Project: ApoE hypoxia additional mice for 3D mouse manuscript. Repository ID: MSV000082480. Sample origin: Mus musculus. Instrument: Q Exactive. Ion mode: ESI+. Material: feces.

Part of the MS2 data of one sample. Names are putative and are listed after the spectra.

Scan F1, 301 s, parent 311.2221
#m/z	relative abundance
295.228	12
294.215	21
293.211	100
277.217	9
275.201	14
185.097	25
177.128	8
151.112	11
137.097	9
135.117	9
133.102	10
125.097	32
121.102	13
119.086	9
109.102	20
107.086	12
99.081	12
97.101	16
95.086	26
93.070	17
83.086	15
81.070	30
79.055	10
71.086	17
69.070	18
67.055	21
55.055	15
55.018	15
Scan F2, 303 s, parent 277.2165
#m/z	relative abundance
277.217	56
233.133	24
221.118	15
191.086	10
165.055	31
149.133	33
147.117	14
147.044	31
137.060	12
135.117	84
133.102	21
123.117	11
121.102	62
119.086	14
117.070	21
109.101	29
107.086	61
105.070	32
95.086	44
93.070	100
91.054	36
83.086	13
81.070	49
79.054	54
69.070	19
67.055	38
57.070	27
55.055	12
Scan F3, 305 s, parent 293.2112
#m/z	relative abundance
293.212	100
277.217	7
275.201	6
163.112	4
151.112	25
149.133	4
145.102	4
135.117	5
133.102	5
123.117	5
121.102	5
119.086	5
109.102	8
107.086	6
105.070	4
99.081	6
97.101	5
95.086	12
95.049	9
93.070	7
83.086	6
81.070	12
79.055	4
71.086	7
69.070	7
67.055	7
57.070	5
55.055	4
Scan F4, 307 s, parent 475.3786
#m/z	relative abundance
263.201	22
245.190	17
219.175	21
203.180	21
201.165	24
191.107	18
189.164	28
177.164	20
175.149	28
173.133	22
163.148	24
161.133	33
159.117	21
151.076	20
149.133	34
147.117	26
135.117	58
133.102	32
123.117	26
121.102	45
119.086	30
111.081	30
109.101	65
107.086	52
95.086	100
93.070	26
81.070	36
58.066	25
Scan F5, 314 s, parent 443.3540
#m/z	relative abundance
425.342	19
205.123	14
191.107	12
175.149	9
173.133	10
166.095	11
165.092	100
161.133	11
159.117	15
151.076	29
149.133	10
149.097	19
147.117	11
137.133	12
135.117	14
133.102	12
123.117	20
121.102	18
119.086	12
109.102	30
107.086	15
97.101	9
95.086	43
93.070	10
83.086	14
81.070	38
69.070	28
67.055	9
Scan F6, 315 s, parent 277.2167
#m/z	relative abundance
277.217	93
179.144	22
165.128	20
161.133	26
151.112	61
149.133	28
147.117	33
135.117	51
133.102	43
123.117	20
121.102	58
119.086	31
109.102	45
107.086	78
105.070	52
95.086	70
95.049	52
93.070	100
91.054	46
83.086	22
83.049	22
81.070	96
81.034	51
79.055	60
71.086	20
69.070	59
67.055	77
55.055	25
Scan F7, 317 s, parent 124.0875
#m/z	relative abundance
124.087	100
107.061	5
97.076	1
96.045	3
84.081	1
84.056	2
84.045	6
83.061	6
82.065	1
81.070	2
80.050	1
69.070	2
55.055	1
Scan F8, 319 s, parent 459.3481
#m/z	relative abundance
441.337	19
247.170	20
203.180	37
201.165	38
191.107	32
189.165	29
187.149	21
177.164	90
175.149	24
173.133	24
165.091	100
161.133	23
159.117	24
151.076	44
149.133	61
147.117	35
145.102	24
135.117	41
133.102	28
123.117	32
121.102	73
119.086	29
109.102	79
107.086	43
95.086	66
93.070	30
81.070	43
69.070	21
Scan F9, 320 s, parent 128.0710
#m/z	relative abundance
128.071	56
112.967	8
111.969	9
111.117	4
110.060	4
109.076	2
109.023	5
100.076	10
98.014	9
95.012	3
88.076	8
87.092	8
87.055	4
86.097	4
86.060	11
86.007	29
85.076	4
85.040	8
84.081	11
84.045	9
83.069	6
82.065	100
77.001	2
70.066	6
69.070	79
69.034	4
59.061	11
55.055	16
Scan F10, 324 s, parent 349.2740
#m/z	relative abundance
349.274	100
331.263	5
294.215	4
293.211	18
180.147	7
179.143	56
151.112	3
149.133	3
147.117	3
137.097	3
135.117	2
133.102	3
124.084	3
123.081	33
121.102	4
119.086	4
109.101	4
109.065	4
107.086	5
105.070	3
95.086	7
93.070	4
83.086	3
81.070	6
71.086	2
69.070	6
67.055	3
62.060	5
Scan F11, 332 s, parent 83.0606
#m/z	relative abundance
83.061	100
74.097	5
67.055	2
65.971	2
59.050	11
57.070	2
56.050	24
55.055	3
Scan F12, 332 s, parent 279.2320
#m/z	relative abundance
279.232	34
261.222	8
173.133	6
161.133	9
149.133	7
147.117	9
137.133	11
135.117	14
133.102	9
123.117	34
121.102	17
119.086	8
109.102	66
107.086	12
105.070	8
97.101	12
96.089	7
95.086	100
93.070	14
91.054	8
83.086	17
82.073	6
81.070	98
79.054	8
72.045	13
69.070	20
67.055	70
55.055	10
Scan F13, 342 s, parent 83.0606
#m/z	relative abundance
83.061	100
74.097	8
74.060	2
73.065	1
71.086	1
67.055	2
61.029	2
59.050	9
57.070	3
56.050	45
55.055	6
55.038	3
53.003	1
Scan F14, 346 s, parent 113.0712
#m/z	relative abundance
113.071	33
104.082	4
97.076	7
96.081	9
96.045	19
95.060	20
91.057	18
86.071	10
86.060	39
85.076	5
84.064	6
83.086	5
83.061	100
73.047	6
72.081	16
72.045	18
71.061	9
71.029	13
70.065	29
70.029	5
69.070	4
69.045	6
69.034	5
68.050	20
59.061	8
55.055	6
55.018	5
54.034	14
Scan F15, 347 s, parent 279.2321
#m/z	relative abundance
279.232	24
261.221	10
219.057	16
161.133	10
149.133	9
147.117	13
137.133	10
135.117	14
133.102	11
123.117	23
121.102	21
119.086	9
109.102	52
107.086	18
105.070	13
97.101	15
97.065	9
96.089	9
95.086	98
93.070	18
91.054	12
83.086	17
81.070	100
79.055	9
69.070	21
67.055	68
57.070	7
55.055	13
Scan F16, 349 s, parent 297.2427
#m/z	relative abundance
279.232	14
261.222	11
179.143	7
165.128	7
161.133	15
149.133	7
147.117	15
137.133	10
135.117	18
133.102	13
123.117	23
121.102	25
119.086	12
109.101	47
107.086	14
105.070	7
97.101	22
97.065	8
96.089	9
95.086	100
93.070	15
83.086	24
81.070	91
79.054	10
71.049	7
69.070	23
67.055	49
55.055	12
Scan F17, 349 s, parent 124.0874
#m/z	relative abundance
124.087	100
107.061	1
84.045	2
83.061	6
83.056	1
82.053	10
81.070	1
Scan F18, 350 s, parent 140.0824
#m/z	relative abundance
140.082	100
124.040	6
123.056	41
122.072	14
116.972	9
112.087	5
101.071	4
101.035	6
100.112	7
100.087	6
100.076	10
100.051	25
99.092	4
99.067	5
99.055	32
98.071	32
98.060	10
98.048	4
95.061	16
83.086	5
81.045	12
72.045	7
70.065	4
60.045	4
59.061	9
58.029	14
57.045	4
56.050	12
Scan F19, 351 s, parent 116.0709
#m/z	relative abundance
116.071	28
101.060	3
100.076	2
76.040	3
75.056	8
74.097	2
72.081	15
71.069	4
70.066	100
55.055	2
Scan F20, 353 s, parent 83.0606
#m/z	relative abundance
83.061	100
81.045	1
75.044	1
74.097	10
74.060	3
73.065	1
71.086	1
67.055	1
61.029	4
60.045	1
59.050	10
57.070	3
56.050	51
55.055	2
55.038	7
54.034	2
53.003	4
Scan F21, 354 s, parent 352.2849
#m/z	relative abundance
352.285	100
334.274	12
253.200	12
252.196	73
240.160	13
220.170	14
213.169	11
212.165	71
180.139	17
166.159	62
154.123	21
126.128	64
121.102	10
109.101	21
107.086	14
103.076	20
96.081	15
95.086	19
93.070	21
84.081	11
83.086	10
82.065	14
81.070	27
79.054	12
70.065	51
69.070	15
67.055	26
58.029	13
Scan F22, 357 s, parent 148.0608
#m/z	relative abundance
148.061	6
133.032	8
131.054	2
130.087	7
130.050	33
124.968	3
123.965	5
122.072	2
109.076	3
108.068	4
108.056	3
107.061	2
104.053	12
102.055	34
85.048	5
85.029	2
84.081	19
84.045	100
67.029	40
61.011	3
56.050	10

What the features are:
F1 (311.2221): The ion is C18H31O4+. Confidence 1.00.
Peak formulas, by exact mass: m/z 293.211 C18H29O3+ (H2O lost); m/z 275.201 C18H27O2+ (2 H2O lost); m/z 177.128 C12H17O+; m/z 151.112 C10H15O+; m/z 137.097 C9H13O+; m/z 135.117 C10H15+; m/z 133.102 C10H13+; m/z 125.097 C8H13O+; m/z 121.102 C9H13+; m/z 119.086 C9H11+; m/z 109.102 C8H13+; m/z 107.086 C8H11+; m/z 99.081 C6H11O+; m/z 97.101 C7H13+; m/z 95.086 C7H11+; m/z 93.070 C7H9+; m/z 83.086 C6H11+; m/z 81.070 C6H9+; m/z 79.055 C6H7+; m/z 71.086 C5H11+; m/z 69.070 C5H9+; m/z 67.055 C5H7+; m/z 55.055 C4H7+; m/z 55.018 C3H3O+
F2 (277.2165): The ion is C18H29O2+. Confidence 1.00.
Peak formulas, by exact mass: m/z 277.217 C18H29O2+ (precursor); m/z 149.133 C11H17+; m/z 147.117 C11H15+; m/z 137.060 C8H9O2+; m/z 135.117 C10H15+; m/z 133.102 C10H13+; m/z 123.117 C9H15+; m/z 121.102 C9H13+; m/z 119.086 C9H11+; m/z 117.070 C9H9+; m/z 109.101 C8H13+; m/z 107.086 C8H11+; m/z 105.070 C8H9+; m/z 95.086 C7H11+; m/z 93.070 C7H9+; m/z 91.054 C7H7+; m/z 83.086 C6H11+; m/z 81.070 C6H9+; m/z 79.054 C6H7+; m/z 69.070 C5H9+; m/z 67.055 C5H7+; m/z 57.070 C4H9+; m/z 55.055 C4H7+
F3 (293.2112): The ion is C18H29O3+. Possibly an in-source product of F1.
Peak formulas, by exact mass: m/z 293.212 C18H29O3+ (precursor); m/z 275.201 C18H27O2+ (H2O lost); m/z 163.112 C11H15O+; m/z 151.112 C10H15O+; m/z 149.133 C11H17+; m/z 145.102 C11H13+; m/z 135.117 C10H15+; m/z 133.102 C10H13+; m/z 123.117 C9H15+; m/z 121.102 C9H13+; m/z 119.086 C9H11+; m/z 109.102 C8H13+; m/z 107.086 C8H11+; m/z 105.070 C8H9+; m/z 99.081 C6H11O+; m/z 97.101 C7H13+; m/z 95.086 C7H11+; m/z 95.049 C6H7O+; m/z 93.070 C7H9+; m/z 83.086 C6H11+; m/z 81.070 C6H9+; m/z 79.055 C6H7+; m/z 71.086 C5H11+; m/z 69.070 C5H9+; m/z 67.055 C5H7+; m/z 57.070 C4H9+; m/z 55.055 C4H7+
F4 (475.3786): The ion is C30H51O4+. Class: Prenol lipids. Confidence 1.00.
Peak formulas, by exact mass: m/z 263.201 C17H27O2+; m/z 245.190 C17H25O+; m/z 219.175 C15H23O+; m/z 203.180 C15H23+; m/z 201.165 C15H21+; m/z 191.107 C12H15O2+; m/z 189.164 C14H21+; m/z 177.164 C13H21+; m/z 175.149 C13H19+; m/z 173.133 C13H17+; m/z 163.148 C12H19+; m/z 161.133 C12H17+; m/z 159.117 C12H15+; m/z 151.076 C9H11O2+; m/z 149.133 C11H17+; m/z 147.117 C11H15+; m/z 135.117 C10H15+; m/z 133.102 C10H13+; m/z 123.117 C9H15+; m/z 121.102 C9H13+; m/z 119.086 C9H11+; m/z 111.081 C7H11O+; m/z 109.101 C8H13+; m/z 107.086 C8H11+; m/z 95.086 C7H11+; m/z 93.070 C7H9+; m/z 81.070 C6H9+
F5 (443.3540): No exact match. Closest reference: 24(S)-hydroxycholesterol, CC(C)C(O)CCC(C)C1CCC2C3CC=C4CC(O)CCC4(C)C3CCC12C ([M+H-H2O]+ 385.3465), shifted by +58.0055 (+C2H2O2). Ion formula C29H47O3+. The link is tentative.
Peak formulas, by exact mass: m/z 425.342 C29H45O2+ (H2O lost); m/z 205.123 C13H17O2+; m/z 191.107 C12H15O2+; m/z 175.149 C13H19+; m/z 173.133 C13H17+; m/z 165.092 C10H13O2+; m/z 161.133 C12H17+; m/z 159.117 C12H15+; m/z 151.076 C9H11O2+; m/z 149.133 C11H17+; m/z 147.117 C11H15+; m/z 137.133 C10H17+; m/z 135.117 C10H15+; m/z 133.102 C10H13+; m/z 123.117 C9H15+; m/z 121.102 C9H13+; m/z 119.086 C9H11+; m/z 109.102 C8H13+; m/z 107.086 C8H11+; m/z 97.101 C7H13+; m/z 95.086 C7H11+; m/z 93.070 C7H9+; m/z 83.086 C6H11+; m/z 81.070 C6H9+; m/z 69.070 C5H9+; m/z 67.055 C5H7+
F6 (277.2167): The ion is C18H29O2+. Confidence 1.00.
Peak formulas, by exact mass: m/z 277.217 C18H29O2+ (precursor); m/z 179.144 C12H19O+ (C6H10O lost); m/z 165.128 C11H17O+; m/z 161.133 C12H17+; m/z 151.112 C10H15O+; m/z 149.133 C11H17+; m/z 147.117 C11H15+; m/z 135.117 C10H15+; m/z 133.102 C10H13+; m/z 123.117 C9H15+; m/z 121.102 C9H13+; m/z 119.086 C9H11+; m/z 109.102 C8H13+; m/z 107.086 C8H11+; m/z 105.070 C8H9+; m/z 95.086 C7H11+; m/z 95.049 C6H7O+; m/z 93.070 C7H9+; m/z 91.054 C7H7+; m/z 83.086 C6H11+; m/z 83.049 C5H7O+; m/z 81.070 C6H9+; m/z 81.034 C5H5O+; m/z 79.055 C6H7+; m/z 71.086 C5H11+; m/z 69.070 C5H9+; m/z 67.055 C5H7+; m/z 55.055 C4H7+
F7 (124.0875): The ion is C6H10N3+. Class: Diazines. Confidence 1.00.
Peak formulas, by exact mass: m/z 124.087 C6H10N3+ (precursor); m/z 107.061 C6H7N2+ (NH3 lost); m/z 97.076 C5H9N2+ (HCN lost); m/z 84.081 C5H10N+ (CN2 lost); m/z 84.056 C3H6N3+ (C3H4 lost); m/z 83.061 C4H7N2+ (C2H3N lost); m/z 82.065 C5H8N+ (CH2N2 lost); m/z 80.050 C5H6N+ (CH4N2 lost); m/z 69.070 C5H9+ (CHN3 lost); m/z 55.055 C4H7+ (C2H3N3 lost)
F8 (459.3481): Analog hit: Obeticholic acid | CCC1C(O)C2C3CCC(C(C)CCC(=O)O)C3(C)CCC2C2(C)CCC(O)CC12 | [M+H-H2O]+ | delta +56.0262 | +C3H4O. That gives C29H47O4+. The link is tentative.
Peak formulas, by exact mass: m/z 203.180 C15H23+; m/z 201.165 C15H21+; m/z 191.107 C12H15O2+; m/z 189.165 C14H21+; m/z 187.149 C14H19+; m/z 177.164 C13H21+; m/z 175.149 C13H19+; m/z 173.133 C13H17+; m/z 161.133 C12H17+; m/z 159.117 C12H15+; m/z 149.133 C11H17+; m/z 147.117 C11H15+; m/z 145.102 C11H13+; m/z 135.117 C10H15+; m/z 133.102 C10H13+; m/z 123.117 C9H15+; m/z 121.102 C9H13+; m/z 119.086 C9H11+; m/z 109.102 C8H13+; m/z 107.086 C8H11+; m/z 95.086 C7H11+; m/z 93.070 C7H9+; m/z 81.070 C6H9+; m/z 69.070 C5H9+
F9 (128.0710): The ion is C6H10NO2+.
Peak formulas, by exact mass: m/z 128.071 C6H10NO2+ (precursor); m/z 100.076 C5H10NO+ (CO lost); m/z 86.060 C4H8NO+ (C2H2O lost); m/z 84.081 C5H10N+ (CO2 lost); m/z 84.045 C4H6NO+ (C2H4O lost); m/z 82.065 C5H8N+ (CH2O2 lost); m/z 70.066 C4H8N+ (C2H2O2 lost); m/z 69.070 C5H9+ (CHNO2 lost); m/z 55.055 C4H7+ (C2H3NO2 lost)
F10 (349.2740): Ion C22H37O3+, likely [M+H]+ of C22H36O3; structure open. Confidence 0.76.
Ranked candidates for C22H36O3 [M+H]+: 12,15-Epoxy-13,14-dimethyleicosa-10,12,14-trienoic acid, CCCCCc1oc(C=CCCCCCCCCC(=O)O)c(C)c1C, p=38%; other, p=62%
Peak formulas, by exact mass: m/z 349.274 C22H37O3+ (precursor); m/z 331.263 C22H35O2+ (H2O lost); m/z 293.211 C18H29O3+ (C4H8 lost); m/z 179.143 C12H19O+; m/z 151.112 C10H15O+; m/z 149.133 C11H17+; m/z 147.117 C11H15+; m/z 137.097 C9H13O+; m/z 135.117 C10H15+; m/z 133.102 C10H13+; m/z 123.081 C8H11O+; m/z 121.102 C9H13+; m/z 119.086 C9H11+; m/z 109.101 C8H13+; m/z 109.065 C7H9O+; m/z 107.086 C8H11+; m/z 105.070 C8H9+; m/z 95.086 C7H11+; m/z 93.070 C7H9+; m/z 83.086 C6H11+; m/z 81.070 C6H9+; m/z 71.086 C5H11+; m/z 69.070 C5H9+; m/z 67.055 C5H7+
F11 (83.0606): The ion is C4H7N2+. Class: Azoles. Possibly formed in the source. Confidence 0.99.
Peak formulas, by exact mass: m/z 83.061 C4H7N2+ (precursor); m/z 56.050 C3H6N+ (HCN lost)
F12 (279.2320): The ion is C18H31O2+. Class: Fatty Acyls.
Peak formulas, by exact mass: m/z 279.232 C18H31O2+ (precursor); m/z 261.222 C18H29O+ (H2O lost); m/z 161.133 C12H17+; m/z 149.133 C11H17+; m/z 147.117 C11H15+; m/z 137.133 C10H17+; m/z 135.117 C10H15+; m/z 133.102 C10H13+; m/z 123.117 C9H15+; m/z 121.102 C9H13+; m/z 119.086 C9H11+; m/z 109.102 C8H13+; m/z 107.086 C8H11+; m/z 105.070 C8H9+; m/z 97.101 C7H13+; m/z 95.086 C7H11+; m/z 93.070 C7H9+; m/z 91.054 C7H7+; m/z 83.086 C6H11+; m/z 81.070 C6H9+; m/z 79.054 C6H7+; m/z 69.070 C5H9+; m/z 67.055 C5H7+; m/z 55.055 C4H7+
F13 (83.0606): The ion is C4H7N2+. Class: Azoles. Possibly formed in the source.
Peak formulas, by exact mass: m/z 83.061 C4H7N2+ (precursor); m/z 56.050 C3H6N+ (HCN lost)
F14 (113.0712): Ion C5H9N2O+, likely [M+H]+ of C5H8N2O; structure open. Confidence 0.80.
Peak formulas, by exact mass: m/z 113.071 C5H9N2O+ (precursor); m/z 96.045 C5H6NO+ (NH3 lost); m/z 95.060 C5H7N2+ (H2O lost); m/z 86.060 C4H8NO+ (HCN lost); m/z 85.076 C4H9N2+ (CO lost); m/z 83.061 C4H7N2+ (CH2O lost); m/z 72.045 C3H6NO+ (C2H3N lost); m/z 71.061 C3H7N2+ (C2H2O lost); m/z 70.065 C4H8N+ (HNCO lost); m/z 70.029 C3H4NO+ (C2H5N lost); m/z 69.045 C3H5N2+ (C2H4O lost); m/z 69.034 C4H5O+ (CH4N2 lost); m/z 68.050 C4H6N+ (CH3NO lost); m/z 59.061 C2H7N2+ (C3H2O lost); m/z 55.055 C4H7+ (CH2N2O lost); m/z 55.018 C3H3O+ (C2H6N2 lost); m/z 54.034 C3H4N+ (C2H5NO lost)
F15 (279.2321): The ion is C18H31O2+. Class: Fatty Acyls.
Peak formulas, by exact mass: m/z 279.232 C18H31O2+ (precursor); m/z 261.221 C18H29O+ (H2O lost); m/z 161.133 C12H17+; m/z 149.133 C11H17+; m/z 147.117 C11H15+; m/z 137.133 C10H17+; m/z 135.117 C10H15+; m/z 133.102 C10H13+; m/z 123.117 C9H15+; m/z 121.102 C9H13+; m/z 119.086 C9H11+; m/z 109.102 C8H13+; m/z 107.086 C8H11+; m/z 105.070 C8H9+; m/z 97.101 C7H13+; m/z 97.065 C6H9O+; m/z 95.086 C7H11+; m/z 93.070 C7H9+; m/z 91.054 C7H7+; m/z 83.086 C6H11+; m/z 81.070 C6H9+; m/z 79.055 C6H7+; m/z 69.070 C5H9+; m/z 67.055 C5H7+; m/z 57.070 C4H9+; m/z 55.055 C4H7+
F16 (297.2427): The ion is C18H33O3+. Confidence 1.00.
Peak formulas, by exact mass: m/z 279.232 C18H31O2+ (H2O lost); m/z 261.222 C18H29O+ (2 H2O lost); m/z 179.143 C12H19O+; m/z 165.128 C11H17O+; m/z 161.133 C12H17+; m/z 149.133 C11H17+; m/z 147.117 C11H15+; m/z 137.133 C10H17+; m/z 135.117 C10H15+; m/z 133.102 C10H13+; m/z 123.117 C9H15+; m/z 121.102 C9H13+; m/z 119.086 C9H11+; m/z 109.101 C8H13+; m/z 107.086 C8H11+; m/z 105.070 C8H9+; m/z 97.101 C7H13+; m/z 97.065 C6H9O+; m/z 95.086 C7H11+; m/z 93.070 C7H9+; m/z 83.086 C6H11+; m/z 81.070 C6H9+; m/z 79.054 C6H7+; m/z 71.049 C4H7O+; m/z 69.070 C5H9+; m/z 67.055 C5H7+; m/z 55.055 C4H7+
F17 (124.0874): The ion is C6H10N3+. Confidence 0.99.
Peak formulas, by exact mass: m/z 124.087 C6H10N3+ (precursor); m/z 107.061 C6H7N2+ (NH3 lost); m/z 83.061 C4H7N2+ (C2H3N lost)
F18 (140.0824): The ion is C6H10N3O+.
Peak formulas, by exact mass: m/z 140.082 C6H10N3O+ (precursor); m/z 123.056 C6H7N2O+ (NH3 lost); m/z 122.072 C6H8N3+ (H2O lost); m/z 112.087 C5H10N3+ (CO lost); m/z 101.071 C4H9N2O+ (C2HN lost); m/z 100.076 C5H10NO+ (CN2 lost); m/z 100.051 C3H6N3O+ (C3H4 lost); m/z 99.055 C4H7N2O+ (C2H3N lost); m/z 98.071 C4H8N3+ (C2H2O lost); m/z 98.060 C5H8NO+ (CH2N2 lost); m/z 95.061 C5H7N2+ (CH3NO lost); m/z 81.045 C4H5N2+ (C2H5NO lost); m/z 72.045 C3H6NO+ (C3H4N2 lost); m/z 70.065 C4H8N+ (C2H2N2O lost); m/z 60.045 C2H6NO+ (C4H4N2 lost); m/z 59.061 C2H7N2+ (C4H3NO lost); m/z 58.029 C2H4NO+ (C4H6N2 lost); m/z 57.045 C2H5N2+ (C4H5NO lost); m/z 56.050 C3H6N+ (C3H4N2O lost)
F19 (116.0709): Ion C5H10NO2+, likely [M+H]+ of C5H9NO2; structure open. Class: Carboxylic acids and derivatives.
Ranked candidates for C5H9NO2 [M+H]+: Proline, O=C(O)C1CCCN1, p=32%; 2-imino-3-methylbutanoic acid, CC(C)C(=N)C(=O)O, p=4%; 2-(prop-1-enylamino)acetic acid, CC=CNCC(=O)O, p=3%; other, p=61%
Peak formulas, by exact mass: m/z 116.071 C5H10NO2+ (precursor); m/z 72.081 C4H10N+ (CO2 lost); m/z 70.066 C4H8N+ (CH2O2 lost)
F20 (83.0606): Ion C4H7N2+, likely [M+H]+ of C4H6N2; structure open. Confidence 0.98.
Ranked candidates for C4H6N2 [M+H]+: 1-Methylimidazole, Cn1ccnc1, p=18%; 4-methylimidazole, Cc1cnc[nH]1, p=7%; other, p=75%
Peak formulas, by exact mass: m/z 83.061 C4H7N2+ (precursor); m/z 56.050 C3H6N+ (HCN lost); m/z 54.034 C3H4N+ (CH3N lost)
F21 (352.2849): The ion is C21H38NO3+.
Peak formulas, by exact mass: m/z 352.285 C21H38NO3+ (precursor); m/z 334.274 C21H36NO2+ (H2O lost); m/z 252.196 C15H26NO2+; m/z 240.160 C13H22NO3+; m/z 220.170 C14H22NO+; m/z 212.165 C12H22NO2+; m/z 180.139 C11H18NO+; m/z 166.159 C11H20N+; m/z 154.123 C9H16NO+; m/z 126.128 C8H16N+; m/z 121.102 C9H13+; m/z 109.101 C8H13+; m/z 107.086 C8H11+; m/z 103.076 C5H11O2+; m/z 96.081 C6H10N+; m/z 95.086 C7H11+; m/z 93.070 C7H9+; m/z 84.081 C5H10N+; m/z 83.086 C6H11+; m/z 82.065 C5H8N+; m/z 81.070 C6H9+; m/z 79.054 C6H7+; m/z 70.065 C4H8N+; m/z 69.070 C5H9+; m/z 67.055 C5H7+; m/z 58.029 C2H4NO+
F22 (148.0608): C5H9NO4, seen as [M+H]+; assigned to glutamic acid, NC(CCC(=O)O)C(=O)O. Class: Carboxylic acids and derivatives. Confidence 0.92.
Ranked candidates for C5H9NO4 [M+H]+: glutamic acid, NC(CCC(=O)O)C(=O)O, p=92%; other, p=8%
Peak formulas, by exact mass: m/z 148.061 C5H10NO4+ (precursor); m/z 130.050 C5H8NO3+ (H2O lost); m/z 102.055 C4H8NO2+ (CH2O2 lost); m/z 84.045 C4H6NO+ (CH2O2 + H2O lost); m/z 56.050 C3H6N+ (C2H4O4 lost)
